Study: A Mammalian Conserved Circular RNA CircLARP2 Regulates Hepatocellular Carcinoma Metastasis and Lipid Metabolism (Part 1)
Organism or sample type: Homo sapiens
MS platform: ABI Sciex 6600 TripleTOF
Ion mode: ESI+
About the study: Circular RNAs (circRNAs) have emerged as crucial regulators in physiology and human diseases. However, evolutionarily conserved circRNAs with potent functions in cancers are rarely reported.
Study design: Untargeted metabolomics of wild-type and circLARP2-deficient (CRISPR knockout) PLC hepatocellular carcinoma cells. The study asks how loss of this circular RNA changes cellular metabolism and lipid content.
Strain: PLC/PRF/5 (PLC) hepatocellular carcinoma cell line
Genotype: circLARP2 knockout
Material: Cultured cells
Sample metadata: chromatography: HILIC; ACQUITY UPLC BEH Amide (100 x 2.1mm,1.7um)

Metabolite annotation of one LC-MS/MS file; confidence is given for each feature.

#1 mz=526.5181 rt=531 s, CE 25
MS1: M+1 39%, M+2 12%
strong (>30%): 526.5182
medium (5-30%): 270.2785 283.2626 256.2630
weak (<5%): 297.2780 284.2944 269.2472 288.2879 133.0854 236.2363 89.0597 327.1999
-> Tentative composition C33H68NO3+. Confidence 0.77.
Assigned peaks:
256.2630: C16H34NO+
269.2472: C17H33O2+
270.2785: C17H36NO+
283.2626: C18H35O2+
284.2944: C18H38NO+
297.2780: C19H37O2+
526.5182: precursor

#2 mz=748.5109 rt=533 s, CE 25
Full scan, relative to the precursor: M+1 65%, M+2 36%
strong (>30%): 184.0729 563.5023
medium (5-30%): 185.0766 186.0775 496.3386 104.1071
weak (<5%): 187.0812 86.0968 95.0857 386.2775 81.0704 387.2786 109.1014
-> Level 3: PS 33:1 | C39H74NO10P | [M+H]+.
Assigned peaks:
496.3386: C24H51NO7P+
563.5023: C36H67O4+

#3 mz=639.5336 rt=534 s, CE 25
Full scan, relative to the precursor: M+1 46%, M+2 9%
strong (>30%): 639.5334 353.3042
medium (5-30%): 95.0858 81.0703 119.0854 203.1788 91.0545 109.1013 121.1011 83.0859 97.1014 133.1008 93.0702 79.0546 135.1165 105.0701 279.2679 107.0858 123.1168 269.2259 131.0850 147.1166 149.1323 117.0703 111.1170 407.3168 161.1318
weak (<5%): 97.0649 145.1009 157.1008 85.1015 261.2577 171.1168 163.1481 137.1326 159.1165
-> Composition C42H71O4+; not identified further. Likely class: Glycerolipids. Confidence 0.93.
Assigned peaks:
79.0546: C6H7+
81.0703: C6H9+
83.0859: C6H11+
85.1015: C6H13+
91.0545: C7H7+
93.0702: C7H9+
95.0858: C7H11+
97.0649: C6H9O+
97.1014: C7H13+
105.0701: C8H9+
107.0858: C8H11+
109.1013: C8H13+
111.1170: C8H15+
117.0703: C9H9+
119.0854: C9H11+
121.1011: C9H13+
123.1168: C9H15+
131.0850: C10H11+
133.1008: C10H13+
135.1165: C10H15+
145.1009: C11H13+
147.1166: C11H15+
149.1323: C11H17+
157.1008: C12H13+
161.1318: C12H17+
163.1481: C12H19+
171.1168: C13H15+
203.1788: C15H23+
261.2577: C19H33+
269.2259: C20H29+
279.2679: C19H35O+
353.3042: C22H41O3+
407.3168: C25H43O4+
639.5334: precursor

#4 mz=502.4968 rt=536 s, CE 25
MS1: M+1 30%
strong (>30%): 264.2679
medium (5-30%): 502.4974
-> Composition C34H64NO+; not identified further. Likely class: Sphingolipids. May be an in-source fragment. Confidence 0.98.
Assigned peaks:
264.2679: C18H34N+
502.4974: precursor

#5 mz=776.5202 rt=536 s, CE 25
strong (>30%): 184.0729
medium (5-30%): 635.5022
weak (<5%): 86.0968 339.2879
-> Composition C44H75NO8P+; not identified further. Likely class: Glycerophospholipids. Confidence 0.97.
Assigned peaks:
184.0729: C5H15NO4P+

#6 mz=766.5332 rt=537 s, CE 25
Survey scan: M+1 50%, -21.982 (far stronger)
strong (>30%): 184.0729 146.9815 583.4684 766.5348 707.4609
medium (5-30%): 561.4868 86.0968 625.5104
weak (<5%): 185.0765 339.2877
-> Composition C41H78NNaO8P+; not identified further. Likely class: Glycerophospholipids. Another ion of the same compound would help confirm this. Confidence 0.96.
Assigned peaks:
86.0968: C5H12N+
146.9815: C2H5NaO4P+
707.4609: C38H69NaO8P+ loss of C3H9N
766.5348: precursor

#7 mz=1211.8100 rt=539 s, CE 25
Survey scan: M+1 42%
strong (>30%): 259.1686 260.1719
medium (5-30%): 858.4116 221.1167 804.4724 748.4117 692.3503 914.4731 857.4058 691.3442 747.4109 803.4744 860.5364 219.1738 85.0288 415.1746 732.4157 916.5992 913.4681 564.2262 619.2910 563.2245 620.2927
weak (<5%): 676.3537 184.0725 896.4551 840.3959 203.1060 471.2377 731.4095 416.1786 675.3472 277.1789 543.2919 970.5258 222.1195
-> Unassigned.

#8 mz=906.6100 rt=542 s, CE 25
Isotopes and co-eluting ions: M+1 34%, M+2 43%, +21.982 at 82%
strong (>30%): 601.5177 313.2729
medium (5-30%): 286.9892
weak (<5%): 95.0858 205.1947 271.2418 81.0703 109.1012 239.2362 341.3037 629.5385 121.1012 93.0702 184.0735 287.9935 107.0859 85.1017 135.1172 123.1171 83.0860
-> No confident match or formula.
